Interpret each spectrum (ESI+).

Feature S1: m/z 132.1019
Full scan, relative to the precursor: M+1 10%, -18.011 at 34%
86.0970 100 C5H12N+ loss of CH2O2
72.0815 22 C4H10N+ loss of C2H4O2
116.0982 20
70.0659 18 C4H8N+ loss of C2H6O2
116.0708 12 C5H10NO2+ loss of CH4
114.0916 10 C6H12NO+ loss of H2O
84.0450 7 C4H6NO+ loss of C2H8O
87.1003 7
88.0762 6 C4H10NO+ loss of C2H4O
132.1019 5 C6H14NO2+ (precursor)
84.0814 4
69.0706 3
74.0518 2
115.0868 2
Best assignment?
Ion C6H14NO2+, likely [M+H]+ of C6H13NO2; structure open. Likely class: Carboxylic acids and derivatives. Estimated probability 0.99. RT = 15.7 min Collision energy 30.
Chance of each structure for C6H13NO2 [M+H]+: 0.29 Leucine, CC(C)CC(N)C(=O)O; 0.10 Isoleucine, CCC(C)C(N)C(=O)O; 0.61 something else

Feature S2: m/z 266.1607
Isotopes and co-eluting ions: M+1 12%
110.0715 100 C5H8N3+
249.1342 59 C12H17N4O2+ loss of NH3
129.1023 53 C6H13N2O+
266.1608 43 C12H20N5O2+ (precursor)
248.1504 13 C12H18N5O+ loss of H2O
84.0814 13 C5H10N+
250.1384 8
72.0815 7 C4H10N+
111.0748 6
221.1397 6
231.1235 6 C12H15N4O+ loss of H2O + NH3
138.0661 5 C6H8N3O+
194.0843 3
176.1178 3
Which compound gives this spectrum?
Ion C12H20N5O2+, likely [M+H]+ of C12H19N5O2; structure open. Likely class: Carboxylic acids and derivatives. Estimated probability 0.76. RT = 15.8 min Collision energy 30.
Chance of each structure for C12H19N5O2 [M+H]+: 0.15 NCCCCC1NC(=O)C(Cc2cnc[nH]2)NC1=O (in silico); 0.85 something else

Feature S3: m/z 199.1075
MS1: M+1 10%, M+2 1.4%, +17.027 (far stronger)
199.1075 100 C9H15N2O3+ (precursor)
109.0763 34 C6H9N2+ loss of C3H6O3
84.0813 12 C5H10N+
115.0504 7 C4H7N2O2+ loss of C5H8O
143.0451 7 C5H7N2O3+ loss of C4H8
169.0969 6 C8H13N2O2+ loss of CH2O
171.1125 6 C8H15N2O2+ loss of CO
181.0969 5 C9H13N2O2+ loss of H2O
123.0805 5 C8H11O+ loss of CH4N2O2
70.0659 4 C4H8N+
129.1023 4 C6H13N2O+ loss of C3H2O2
72.0815 3 C4H10N+
85.0402 2 C3H5N2O+
183.1124 2
Annotation?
Composition C9H15N2O3+; not identified further. Estimated probability 0.98. RT = 15.8 min Collision energy 30.

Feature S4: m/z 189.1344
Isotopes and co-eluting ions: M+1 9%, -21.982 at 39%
189.1344 100 C7H17N4O2+ (precursor)
74.0720 40
116.0708 35 C5H10NO2+ loss of C2H7N3
70.0659 17 C4H8N+
130.0863 13
144.1131 11 C6H14N3O+ loss of CH3NO
84.0813 9
172.1080 7 C7H14N3O2+ loss of NH3
72.0815 6 C4H10N+
143.1178 4
126.1027 2 C6H12N3+ loss of CH5NO2
60.0565 2
98.0605 2
147.1126 2
Best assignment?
Formula C7H16N4O2, ion [M+H]+. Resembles Targinine (CNC(=N)NCCCC(N)C(=O)O) but not peak for peak; possibly an isomer. Belongs to Organic acids and derivatives > Carboxylic acids and derivatives. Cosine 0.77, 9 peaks. RT = 15.8 min Collision energy 30.

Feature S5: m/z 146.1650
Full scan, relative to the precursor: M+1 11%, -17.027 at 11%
72.0815 100 C4H10N+ from *CCCCN
146.1650 27 C7H20N3+ (precursor)
129.1386 24 C7H17N2+ loss of NH3
112.1123 22
100.1124 13
75.0923 9 C3H11N2+ loss of C4H9N
58.0660 6 C3H8N+ loss of C4H12N2
100.0219 5
73.0848 4
84.0814 4
130.0862 3
130.1419 3
113.1156 2
70.0659 2
What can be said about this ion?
Putatively spermidine (C7H19N3, [M+H]+): NCCCCNCCCN. Compound class: Organic nitrogen compounds / Organonitrogen compounds. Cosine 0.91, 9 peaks. RT = 15.8 min Collision energy 30.

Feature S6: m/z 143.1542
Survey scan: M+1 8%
100.1124 100 C6H14N+ loss of C2H5N
72.0815 70 C4H10N+ loss of C4H9N
143.1542 12 C8H19N2+ (precursor)
98.0968 9 C6H12N+ loss of C2H7N
86.0970 8 C5H12N+ loss of C3H7N
120.0237 7
70.0659 6 C4H8N+ loss of C4H11N
101.1157 5
123.0554 4
85.0653 4
98.0604 3
84.0813 3
55.0551 3
58.0660 3
Annotation?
Composition C8H19N2+; not identified further. Estimated probability 0.99. RT = 15.8 min Collision energy 30.

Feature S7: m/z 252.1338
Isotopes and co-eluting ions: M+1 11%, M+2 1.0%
84.0813 100 C5H10N+
130.0862 80 C6H12NO2+
252.1338 14 C12H18N3O3+ (precursor)
123.0553 8 C6H7N2O+
85.0847 5
131.0895 5
110.0715 4
207.1125 2
241.9873 2
194.1286 1
Which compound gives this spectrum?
Best formula C12H17N3O3 as [M+H]+; not identified further. RT = 15.9 min Collision energy 30.

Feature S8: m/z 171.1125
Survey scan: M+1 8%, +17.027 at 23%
171.1126 100 C8H15N2O2+ (precursor)
109.0650 20 C7H9O+ loss of CH6N2O
72.0815 15 C4H10N+ loss of C4H5NO2
125.1074 15 C7H13N2+ loss of CH2O2
100.1124 15 C6H14N+ loss of C2HNO2
89.0714 8 C3H9N2O+ loss of C5H6O
169.0970 8
123.0804 7
70.0658 6 C4H8N+
111.0806 6 C7H11O+ loss of CH4N2O
152.0705 6
81.0704 5 C6H9+ loss of C2H6N2O2
112.0871 5
126.0913 5 C7H12NO+ loss of CH3NO
Annotation?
Composition C8H15N2O2+; not identified further. Estimated probability 0.99. RT = 15.9 min Collision energy 30.

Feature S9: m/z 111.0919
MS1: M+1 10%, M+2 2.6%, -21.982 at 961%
95.0608 100 C5H7N2+ loss of CH4
111.0919 50 C6H11N2+ (precursor)
70.0659 9 C4H8N+ loss of C2H3N
83.0609 9 C4H7N2+ loss of C2H4
97.0764 3
81.0705 2
109.0651 2
84.0813 2
93.0704 2
68.0502 2
55.0551 2
67.0549 2
82.0657 2
94.0657 1
Identity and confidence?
Composition C6H11N2+; not identified further. Estimated probability 1.00. RT = 15.9 min Collision energy 30.

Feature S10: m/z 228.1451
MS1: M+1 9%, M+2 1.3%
228.1452 100 C9H18N5O2+ (precursor)
169.0970 83 C8H13N2O2+ loss of CH5N3
211.1187 19 C9H15N4O2+ loss of NH3
141.1021 7 C7H13N2O+ loss of C2H5N3O
170.1003 6
139.0865 6 C7H11N2O+ loss of C2H7N3O
168.1130 6 C8H14N3O+ loss of CH4N2O
60.0565 4
99.0920 3
186.1234 2
209.0919 2
212.1222 2
129.1386 2
72.0815 2
What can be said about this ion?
Ion C9H18N5O2+, likely [M+H]+ of C9H17N5O2; structure open. Likely class: Carboxylic acids and derivatives. Estimated probability 0.98. RT = 15.9 min Collision energy 30.

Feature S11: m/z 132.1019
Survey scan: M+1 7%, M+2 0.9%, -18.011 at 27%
86.0969 100 C5H12N+ loss of CH2O2
72.0815 18 C4H10N+ loss of C2H4O2
116.0982 15
70.0658 13 C4H8N+ loss of C2H6O2
114.0915 7 C6H12NO+ loss of H2O
116.0707 7 C5H10NO2+ loss of CH4
87.1003 6
84.0449 5 C4H6NO+ loss of C2H8O
55.0551 5 C4H7+ loss of C2H7NO2
88.0762 5 C4H10NO+ loss of C2H4O
132.1019 4 C6H14NO2+ (precursor)
69.0706 3
74.0518 3
125.0710 2
What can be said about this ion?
Ion C6H14NO2+, likely [M+H]+ of C6H13NO2; structure open. Likely class: Carboxylic acids and derivatives. Estimated probability 0.99. RT = 15.9 min Collision energy 30.
Chance of each structure for C6H13NO2 [M+H]+: 0.29 Leucine, CC(C)CC(N)C(=O)O; 0.10 Isoleucine, CCC(C)C(N)C(=O)O; 0.61 something else

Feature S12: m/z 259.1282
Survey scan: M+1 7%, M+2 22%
259.1284 100 C11H19N2O5+ (precursor)
169.0969 30 C8H13N2O2+ loss of C3H6O3
123.0554 12 C6H7N2O+
72.0815 11 C4H10N+
230.0872 10
84.0814 7 C5H10N+
136.0756 6 C8H10NO+
129.1022 5 C6H13N2O+
70.0658 5 C4H8N+
170.1001 4
187.1075 4 C8H15N2O3+ loss of C3H4O2
257.1969 4
199.1076 4 C9H15N2O3+ loss of C2H4O2
168.0892 3
Which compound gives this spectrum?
Level 4: C11H18N2O5 | [M+H]+. RT = 15.9 min Collision energy 30.

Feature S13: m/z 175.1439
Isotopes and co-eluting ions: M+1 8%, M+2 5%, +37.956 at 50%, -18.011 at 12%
72.0815 100 C4H10N+
158.1174 44 C8H16NO2+ loss of NH3
140.1068 18 C8H14NO+ loss of H2O + NH3
175.1439 15 C8H19N2O2+ (precursor)
157.1335 10 C8H17N2O+ loss of H2O
158.0816 7
73.0848 5
159.1207 5
100.1124 4 C6H14N+ loss of C2H5NO2
87.0446 4
157.0782 3
159.0940 3
87.0097 2
160.0974 2
What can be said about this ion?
Ion C8H19N2O2+, likely [M+H]+ of C8H18N2O2; structure open. Estimated probability 0.98. RT = 16.0 min Collision energy 30.
Chance of each structure for C8H18N2O2 [M+H]+: 0.10 4-(4-aminobutylamino)butanoic acid, NCCCCNCCCC(=O)O (in silico); 0.03 CC(O)CC(=O)NCCCCN (in silico); 0.87 something else

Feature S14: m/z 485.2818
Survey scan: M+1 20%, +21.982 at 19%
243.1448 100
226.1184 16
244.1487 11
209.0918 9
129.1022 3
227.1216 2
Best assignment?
No annotation. RT = 16.0 min Collision energy 30.

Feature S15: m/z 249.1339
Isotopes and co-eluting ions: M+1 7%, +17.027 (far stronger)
249.1342 100 C12H17N4O2+ (precursor)
110.0715 23 C5H8N3+
72.0815 18 C4H10N+
241.9871 17
221.1393 14
84.0814 12 C5H10N+
176.1181 11 C10H14N3+ loss of C2H3NO2
166.0610 8 C7H8N3O2+ loss of C5H9N
100.1034 6
70.0658 5 C4H8N+
117.1299 3
119.0604 2 C7H7N2+
232.1079 2 C12H14N3O2+ loss of NH3
160.9665 2
Annotation?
Ion C12H17N4O2+, likely [M+H]+ of C12H16N4O2; structure open. Estimated probability 0.94. RT = 16.0 min Collision energy 30.
Chance of each structure for C12H16N4O2 [M+H]+: 0.47 Histidylproline diketopiperazine, O=C1NC(Cc2cnc[nH]2)C(=O)N2CCCCC12; 0.53 something else

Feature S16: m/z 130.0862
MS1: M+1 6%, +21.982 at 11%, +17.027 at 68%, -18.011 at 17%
84.0449 100 C4H6NO+ loss of C2H6O
70.0658 49 C4H8N+ loss of C2H4O2
114.0915 47
130.0862 44 C6H12NO2+ (precursor)
86.0969 37 C5H12N+ loss of CO2
84.0813 37 C5H10N+ loss of CH2O2
72.0815 31 C4H10N+ loss of C2H2O2
112.1123 23
82.0657 15 C5H8N+ loss of CH4O2
112.0759 14 C6H10NO+ loss of H2O
128.0716 13
74.0243 10 C2H4NO2+ loss of C4H8
114.1189 9
72.0450 8 C3H6NO+ loss of C3H6O
Best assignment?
Composition C6H12NO2+; not identified further. Estimated probability 0.99. RT = 16.0 min Collision energy 30.

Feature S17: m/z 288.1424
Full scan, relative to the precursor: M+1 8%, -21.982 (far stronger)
288.1425 100 C12H19N5NaO2+ (precursor)
72.0815 6 C4H10N+
229.1290 3
199.1075 3
74.0791 3
84.0812 3 C5H10N+
117.1037 2
253.1286 2
70.0658 2 C4H8N+
104.0086 2
129.1386 1 C7H17N2+
116.0707 1 C5H10NO2+
286.2060 1
174.0871 1 C7H11N4Na+•
Identity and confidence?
Composition C12H19N5NaO2+; not identified further. Likely class: Carboxylic acids and derivatives. This ion alone may not settle the call. Estimated probability 0.95. RT = 16.0 min Collision energy 30.

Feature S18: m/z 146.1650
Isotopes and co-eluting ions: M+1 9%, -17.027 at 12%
72.0815 100 C4H10N+ from *CCCCN
146.1650 30 C7H20N3+ (precursor)
112.1122 24
129.1386 23 C7H17N2+ loss of NH3
130.0862 14
100.1124 14
70.0658 12
75.0923 10 C3H11N2+ loss of C4H9N
58.0660 6 C3H8N+ loss of C4H12N2
73.0848 5
84.0813 5
100.0219 4
129.1022 3
130.1418 2
Best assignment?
C7H19N3, seen as [M+H]+. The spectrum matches spermidine, N(CCCN)CCCCN (MSI level 2). Belongs to Organic nitrogen compounds / Organonitrogen compounds. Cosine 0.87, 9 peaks. RT = 16.0 min Collision energy 30.

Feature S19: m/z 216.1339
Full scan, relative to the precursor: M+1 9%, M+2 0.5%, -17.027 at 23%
199.1075 100 C9H15N2O3+ loss of NH3
216.1340 53 C9H18N3O3+ (precursor)
141.0003 23
158.0269 13
200.1109 11
171.1126 8 C8H15N2O2+ loss of CH3NO
169.0969 8 C8H13N2O2+ loss of CH5NO
143.0450 7 C5H7N2O3+ loss of C4H11N
115.0504 7 C4H7N2O2+
84.0813 6 C5H10N+
181.0969 6 C9H13N2O2+ loss of H2O + NH3
129.1023 5 C6H13N2O+ loss of C3H5NO2
214.0905 5
95.0496 4 C6H7O+
Best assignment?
Composition C9H18N3O3+; not identified further. Estimated probability 0.93. RT = 16.0 min Collision energy 30.

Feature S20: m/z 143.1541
100.1124 100 C6H14N+ loss of C2H5N
72.0815 63 C4H10N+ loss of C4H9N
120.0238 18
85.0653 12
98.0968 9 C6H12N+ loss of C2H7N
123.0554 9
143.1542 9 C8H19N2+ (precursor)
70.0659 9 C4H8N+ loss of C4H11N
98.0604 8
101.1157 7
86.0970 6 C5H12N+ loss of C3H7N
84.0814 5 C5H10N+ loss of C3H9N
60.0453 5
55.0551 5 C4H7+ loss of C4H12N2
Which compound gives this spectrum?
Composition C8H19N2+; not identified further. Estimated probability 0.99. RT = 16.0 min Collision energy 30.

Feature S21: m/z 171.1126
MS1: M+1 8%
171.1126 100 C8H15N2O2+ (precursor)
109.0650 21 C7H9O+ loss of CH6N2O
125.1074 15 C7H13N2+ loss of CH2O2
169.0970 12
72.0815 11 C4H10N+ loss of C4H5NO2
70.0658 9 C4H8N+
100.1124 8 C6H14N+ loss of C2HNO2
112.0872 7
111.0807 6 C7H11O+ loss of CH4N2O
123.0805 6
126.0913 6 C7H12NO+ loss of CH3NO
125.0961 6
89.0715 5 C3H9N2O+ loss of C5H6O
152.0705 5
Identity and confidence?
Composition C8H15N2O2+; not identified further. Estimated probability 0.99. RT = 16.1 min Collision energy 30.

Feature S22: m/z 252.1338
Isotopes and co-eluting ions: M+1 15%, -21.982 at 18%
84.0813 100 C5H10N+
130.0863 78 C6H12NO2+
252.1339 15 C12H18N3O3+ (precursor)
86.0970 14 C5H12N+
123.0553 8 C6H7N2O+
241.9869 7
110.0716 6 C5H8N3+
131.0896 6
85.0846 5
194.1285 5 C10H16N3O+ loss of C2H2O2
72.0816 4 C4H10N+
195.1124 3
207.1127 3
250.1376 3
Annotation?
Level 4: C12H17N3O3 | [M+H]+. RT = 16.1 min Collision energy 30.

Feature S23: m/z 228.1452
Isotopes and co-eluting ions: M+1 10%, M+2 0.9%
228.1452 100 C9H18N5O2+ (precursor)
169.0970 84 C8H13N2O2+ loss of CH5N3
211.1187 18 C9H15N4O2+ loss of NH3
170.1002 7
141.1021 6 C7H13N2O+ loss of C2H5N3O
168.1130 5 C8H14N3O+ loss of CH4N2O
60.0565 5
186.1235 3
139.0865 3
212.1222 2
140.1182 1
129.1387 1
99.0920 1
What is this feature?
Ion C9H18N5O2+, likely [M+H]+ of C9H17N5O2; structure open. Likely class: Carboxylic acids and derivatives. Estimated probability 0.99. RT = 16.1 min Collision energy 30.
Chance of each structure for C9H17N5O2 [M+H]+: 0.15 CC1NC(=O)C(CCCNC(=N)N)NC1=O (in silico); 0.03 CCN1C(=O)NC(=O)C1CCCN=C(N)N; 0.82 something else

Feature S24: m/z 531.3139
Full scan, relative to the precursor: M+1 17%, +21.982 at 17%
266.1607 100 C12H20N5O2+
110.0714 18 C5H8N3+
129.1022 17 C6H13N2O+
267.1641 12
248.1503 8 C12H18N5O+
249.1341 8 C12H17N4O2+
288.1425 8 C9H18N7O4+
138.0661 3
111.0748 2
265.1265 2
Identity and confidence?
Composition C24H39N10O4+; not identified further. Likely class: Carboxylic acids and derivatives. This ion alone may not settle the call. Estimated probability 0.94. RT = 16.1 min Collision energy 30.

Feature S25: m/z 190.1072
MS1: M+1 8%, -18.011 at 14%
116.0708 100 C5H10NO2+ loss of C3H6O2
190.1071 34 C8H16NO4+ (precursor)
72.0815 30 C4H10N+
146.0270 15
98.0604 14 C5H8NO+ loss of C3H8O3
74.0720 13
70.0659 12 C4H8N+
130.0866 12 C6H12NO2+ loss of C2H4O2
188.1754 10
84.0813 8 C5H10N+
129.1385 6
117.0741 6
101.0713 3
129.1020 3
What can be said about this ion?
Composition C8H16NO4+; not identified further. Likely class: Carboxylic acids and derivatives. Estimated probability 1.00. RT = 16.1 min Collision energy 30.

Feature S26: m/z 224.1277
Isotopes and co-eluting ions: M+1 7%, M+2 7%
224.1277 100 C12H18NO3+ (precursor)
165.0545 45 C9H9O3+ loss of C3H9N
58.0660 15 C3H8N+
93.0703 13 C7H9+
121.0648 11 C8H9O+
84.0813 9 C5H10N+
60.0816 7 C3H10N+
209.0918 6
72.0815 5 C4H10N+
166.0577 4
222.1127 4
167.0815 3
178.0608 3
70.0658 3 C4H8N+
Best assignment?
Composition C12H18NO3+; not identified further. Estimated probability 0.99. RT = 16.1 min Collision energy 30.

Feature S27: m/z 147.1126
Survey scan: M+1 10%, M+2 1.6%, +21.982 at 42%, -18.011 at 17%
72.0815 100 C4H10N+ loss of C2H5NO2
84.0813 21 C5H10N+ loss of CH5NO2
130.0862 19 C6H12NO2+ loss of NH3
112.1122 16
129.1386 16
114.1189 8
131.1452 8
75.0923 7 C3H11N2+ loss of C3H4O2
70.0658 6 C4H8N+ loss of C2H7NO2
100.1124 6
58.0660 4 C3H8N+ loss of C3H7NO2
129.1022 4 C6H13N2O+ loss of H2O
77.0990 4
73.0848 4
What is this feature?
Composition C6H15N2O2+; not identified further. Estimated probability 1.00. RT = 16.1 min Collision energy 30.

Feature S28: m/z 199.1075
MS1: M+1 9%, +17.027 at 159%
199.1075 100 C9H15N2O3+ (precursor)
109.0763 54 C6H9N2+ loss of C3H6O3
84.0813 10 C5H10N+
123.0805 7 C8H11O+ loss of CH4N2O2
129.1022 5 C6H13N2O+ loss of C3H2O2
181.0968 4 C9H13N2O2+ loss of H2O
70.0658 4 C4H8N+
110.0796 3
72.0814 3 C4H10N+
197.1285 2
74.0972 2
141.1021 2
181.1223 1
100.0760 1
Which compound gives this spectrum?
Composition C9H15N2O3+; not identified further. Estimated probability 0.99. RT = 16.2 min Collision energy 30.

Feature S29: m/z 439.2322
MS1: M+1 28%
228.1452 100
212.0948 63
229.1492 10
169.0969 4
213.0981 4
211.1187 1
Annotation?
Not annotated. RT = 16.2 min Collision energy 30.

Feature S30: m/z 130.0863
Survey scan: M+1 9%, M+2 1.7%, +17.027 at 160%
84.0813 100 C5H10N+ loss of CH2O2
130.0862 66 C6H12NO2+ (precursor)
84.0449 47 C4H6NO+ loss of C2H6O
128.0717 33
82.0657 22 C5H8N+ loss of CH4O2
114.0915 16
70.0658 15 C4H8N+ loss of C2H4O2
72.0815 13 C4H10N+ loss of C2H2O2
86.0969 12 C5H12N+ loss of CO2
112.1122 10
85.0847 7
112.0759 6 C6H10NO+ loss of H2O
74.0243 5 C2H4NO2+ loss of C4H8
100.0759 4 C5H10NO+ loss of CH2O
What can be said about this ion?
Ion C6H12NO2+, likely [M+H]+ of C6H11NO2; structure open. Likely class: Carboxylic acids and derivatives. Estimated probability 0.97. RT = 16.2 min Collision energy 30.

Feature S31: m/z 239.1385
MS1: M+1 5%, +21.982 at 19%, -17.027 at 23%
193.1333 100 C11H17N2O+ loss of CH2O2
239.1386 66 C12H19N2O3+ (precursor)
146.1099 45 C11H14+•
221.1282 18 C12H17N2O2+ loss of H2O
212.1278 14 C11H18NO3+ loss of HCN
194.1371 11
72.0814 10 C4H10N+
84.0814 9 C5H10N+
56.0504 9 C3H6N+
176.1070 7 C11H14NO+ loss of CH5NO2
145.1065 5
194.1175 5 C11H16NO2+ loss of CH3NO
151.9833 5
222.1316 4
What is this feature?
Composition C12H19N2O3+; not identified further. Estimated probability 0.98. RT = 16.2 min Collision energy 30.

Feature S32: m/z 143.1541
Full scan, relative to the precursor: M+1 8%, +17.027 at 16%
100.1124 100 C6H14N+ loss of C2H5N
72.0815 66 C4H10N+ loss of C4H9N
120.0237 18
85.0653 12
98.0604 11
98.0968 10 C6H12N+ loss of C2H7N
70.0658 9 C4H8N+ loss of C4H11N
143.1542 9 C8H19N2+ (precursor)
101.1157 8
123.0554 7
60.0452 7
55.0551 6 C4H7+ loss of C4H12N2
86.0968 6 C5H12N+ loss of C3H7N
126.0550 5
Which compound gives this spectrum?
Composition C8H19N2+; not identified further. Estimated probability 0.99. RT = 16.3 min Collision energy 30.

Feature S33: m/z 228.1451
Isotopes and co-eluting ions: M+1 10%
228.1452 100 C9H18N5O2+ (precursor)
169.0970 87 C8H13N2O2+ loss of CH5N3
211.1187 15 C9H15N4O2+ loss of NH3
170.1003 8
141.1021 6 C7H13N2O+ loss of C2H5N3O
60.0565 6
168.1129 4 C8H14N3O+ loss of CH4N2O
186.1235 2
212.1223 2
140.1182 1
98.0603 1
Annotation?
Ion C9H18N5O2+, likely [M+H]+ of C9H17N5O2; structure open. Likely class: Carboxylic acids and derivatives. Estimated probability 0.99. RT = 16.3 min Collision energy 30.
Chance of each structure for C9H17N5O2 [M+H]+: 0.15 CC1NC(=O)C(CCCNC(=N)N)NC1=O (in silico); 0.03 CCN1C(=O)NC(=O)C1CCCN=C(N)N; 0.82 something else

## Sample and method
Organism or sample type: Mus musculus gut microbiota
MS platform: Thermo Q Exactive Orbitrap
Dose: 4 g/L
Method: HILIC positive mode
Treatment: 13C-inulin
Material: culture medium of fecal microbiota
Time: 24 h
Sample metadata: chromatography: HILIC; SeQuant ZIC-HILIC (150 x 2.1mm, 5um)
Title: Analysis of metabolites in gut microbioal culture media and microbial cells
